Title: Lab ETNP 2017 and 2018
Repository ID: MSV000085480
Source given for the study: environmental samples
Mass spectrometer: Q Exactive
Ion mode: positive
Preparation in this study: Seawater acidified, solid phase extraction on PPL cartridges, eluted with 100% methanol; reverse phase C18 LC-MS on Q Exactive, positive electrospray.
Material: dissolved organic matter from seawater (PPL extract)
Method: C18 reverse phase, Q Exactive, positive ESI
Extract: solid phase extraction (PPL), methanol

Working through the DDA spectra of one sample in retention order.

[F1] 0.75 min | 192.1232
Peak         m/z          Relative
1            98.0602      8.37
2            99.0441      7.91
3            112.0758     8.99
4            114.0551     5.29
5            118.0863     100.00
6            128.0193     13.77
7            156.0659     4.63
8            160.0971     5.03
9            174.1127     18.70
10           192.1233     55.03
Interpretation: Likely formula C8H17NO4 ([M+H]+, ion C8H18NO4+).

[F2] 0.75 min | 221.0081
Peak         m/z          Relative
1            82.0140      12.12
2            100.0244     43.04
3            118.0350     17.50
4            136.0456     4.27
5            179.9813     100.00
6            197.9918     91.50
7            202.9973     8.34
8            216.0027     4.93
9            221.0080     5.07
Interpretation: Unknown.

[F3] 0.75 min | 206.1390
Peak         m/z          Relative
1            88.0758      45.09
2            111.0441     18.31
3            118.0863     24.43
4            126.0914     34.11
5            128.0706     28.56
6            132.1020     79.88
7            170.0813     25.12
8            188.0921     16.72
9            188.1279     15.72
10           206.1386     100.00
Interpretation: Ion formula C9H20NO4+; adduct and structure open.

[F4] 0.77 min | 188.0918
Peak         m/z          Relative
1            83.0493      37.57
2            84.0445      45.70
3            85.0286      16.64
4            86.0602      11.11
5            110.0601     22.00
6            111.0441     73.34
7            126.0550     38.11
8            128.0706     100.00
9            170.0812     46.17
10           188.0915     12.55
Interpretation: Ion formula C8H14NO4+; adduct and structure open. Likely class: Organooxygen compounds.

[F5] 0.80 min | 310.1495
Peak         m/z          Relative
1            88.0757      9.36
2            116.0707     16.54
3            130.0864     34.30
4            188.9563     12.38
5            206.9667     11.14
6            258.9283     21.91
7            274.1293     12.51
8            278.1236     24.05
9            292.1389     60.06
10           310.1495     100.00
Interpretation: Likely formula C12H23NO8 ([M+H]+, ion C12H24NO8+).

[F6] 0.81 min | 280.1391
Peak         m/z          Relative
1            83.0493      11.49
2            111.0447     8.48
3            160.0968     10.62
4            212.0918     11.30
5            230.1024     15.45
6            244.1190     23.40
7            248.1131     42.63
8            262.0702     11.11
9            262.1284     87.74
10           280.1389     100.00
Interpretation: Likely formula C11H21NO7 ([M+H]+, ion C11H22NO7+).

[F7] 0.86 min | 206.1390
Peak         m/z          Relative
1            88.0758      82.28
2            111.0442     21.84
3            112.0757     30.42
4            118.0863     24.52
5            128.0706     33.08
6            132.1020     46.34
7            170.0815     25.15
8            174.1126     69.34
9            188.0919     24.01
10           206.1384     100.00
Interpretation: Ion formula C9H20NO4+; adduct and structure open.

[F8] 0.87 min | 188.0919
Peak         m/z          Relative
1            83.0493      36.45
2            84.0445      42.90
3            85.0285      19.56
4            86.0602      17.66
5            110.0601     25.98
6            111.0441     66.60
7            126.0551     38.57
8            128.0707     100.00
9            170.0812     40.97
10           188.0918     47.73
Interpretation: Ion formula C8H14NO4+; adduct and structure open. Likely class: Organooxygen compounds.

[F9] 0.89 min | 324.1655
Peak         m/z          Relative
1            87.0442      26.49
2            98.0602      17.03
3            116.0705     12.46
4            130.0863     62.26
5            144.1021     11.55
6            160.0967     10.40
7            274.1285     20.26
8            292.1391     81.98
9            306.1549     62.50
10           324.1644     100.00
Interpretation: Ion formula C13H26NO8+; adduct and structure open.

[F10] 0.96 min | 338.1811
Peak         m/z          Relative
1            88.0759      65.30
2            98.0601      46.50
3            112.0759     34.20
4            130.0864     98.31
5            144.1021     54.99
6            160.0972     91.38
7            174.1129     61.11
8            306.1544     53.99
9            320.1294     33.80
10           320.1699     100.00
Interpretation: Likely formula C14H27NO8 ([M+H]+, ion C14H28NO8+).

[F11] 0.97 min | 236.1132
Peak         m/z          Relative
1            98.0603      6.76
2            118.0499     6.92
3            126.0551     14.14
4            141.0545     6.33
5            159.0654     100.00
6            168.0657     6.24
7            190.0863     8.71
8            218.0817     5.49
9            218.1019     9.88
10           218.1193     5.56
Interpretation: Tentative composition C9H18NO6+.
Candidates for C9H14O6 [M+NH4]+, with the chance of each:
triacetin, CC(=O)OCC(COC(C)=O)OC(C)=O (0.30)
not listed (0.70)

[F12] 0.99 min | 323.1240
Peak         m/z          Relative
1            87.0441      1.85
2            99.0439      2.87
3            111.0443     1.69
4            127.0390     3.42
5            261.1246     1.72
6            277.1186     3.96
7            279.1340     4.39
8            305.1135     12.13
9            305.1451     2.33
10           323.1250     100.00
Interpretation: Ion formula C15H19N2O6+; adduct and structure open.

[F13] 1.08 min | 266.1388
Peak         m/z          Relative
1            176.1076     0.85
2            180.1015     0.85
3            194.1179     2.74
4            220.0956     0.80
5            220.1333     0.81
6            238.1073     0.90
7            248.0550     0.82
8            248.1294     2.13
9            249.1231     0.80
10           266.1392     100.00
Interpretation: Ion formula C14H20NO4+; adduct and structure open.

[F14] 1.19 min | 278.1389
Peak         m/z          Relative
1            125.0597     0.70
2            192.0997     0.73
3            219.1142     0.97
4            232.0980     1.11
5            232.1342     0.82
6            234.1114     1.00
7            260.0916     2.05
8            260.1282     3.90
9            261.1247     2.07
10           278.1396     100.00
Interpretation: Ion formula C15H20NO4+; adduct and structure open.
Candidates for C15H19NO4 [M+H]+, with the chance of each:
3'-Deaminofusarochromanone, CC1(C)CC(=O)c2c(ccc(C(=O)CCCO)c2N)O1 (0.16)
not listed (0.84)

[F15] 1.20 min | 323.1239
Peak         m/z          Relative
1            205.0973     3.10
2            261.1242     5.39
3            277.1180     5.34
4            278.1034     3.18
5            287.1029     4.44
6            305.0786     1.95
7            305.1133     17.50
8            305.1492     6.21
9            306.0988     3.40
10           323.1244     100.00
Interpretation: Ion formula C15H19N2O6+; adduct and structure open.

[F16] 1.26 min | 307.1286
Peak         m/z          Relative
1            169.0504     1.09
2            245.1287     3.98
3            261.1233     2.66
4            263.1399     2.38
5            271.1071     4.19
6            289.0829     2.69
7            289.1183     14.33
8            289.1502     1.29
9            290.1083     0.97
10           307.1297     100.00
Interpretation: Ion formula C15H19N2O5+; adduct and structure open.

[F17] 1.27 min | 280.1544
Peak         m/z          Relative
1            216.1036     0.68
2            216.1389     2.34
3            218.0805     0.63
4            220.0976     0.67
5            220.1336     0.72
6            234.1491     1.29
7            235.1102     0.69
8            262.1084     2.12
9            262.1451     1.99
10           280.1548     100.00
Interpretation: Ion formula C15H22NO4+; adduct and structure open.

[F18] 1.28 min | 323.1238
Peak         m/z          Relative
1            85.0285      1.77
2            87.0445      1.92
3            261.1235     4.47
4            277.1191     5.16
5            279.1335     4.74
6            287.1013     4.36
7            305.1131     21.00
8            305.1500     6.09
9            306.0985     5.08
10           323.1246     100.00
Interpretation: Ion formula C15H19N2O6+; adduct and structure open.

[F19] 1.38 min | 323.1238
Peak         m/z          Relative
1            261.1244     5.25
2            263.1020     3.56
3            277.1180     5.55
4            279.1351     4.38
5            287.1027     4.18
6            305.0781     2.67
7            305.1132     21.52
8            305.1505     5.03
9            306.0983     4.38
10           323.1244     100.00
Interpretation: Ion formula C15H19N2O6+; adduct and structure open.

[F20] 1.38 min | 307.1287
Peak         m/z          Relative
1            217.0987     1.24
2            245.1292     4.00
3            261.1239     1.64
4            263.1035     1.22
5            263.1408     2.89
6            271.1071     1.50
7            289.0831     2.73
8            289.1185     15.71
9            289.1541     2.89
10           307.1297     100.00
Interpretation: Ion formula C15H19N2O5+; adduct and structure open.
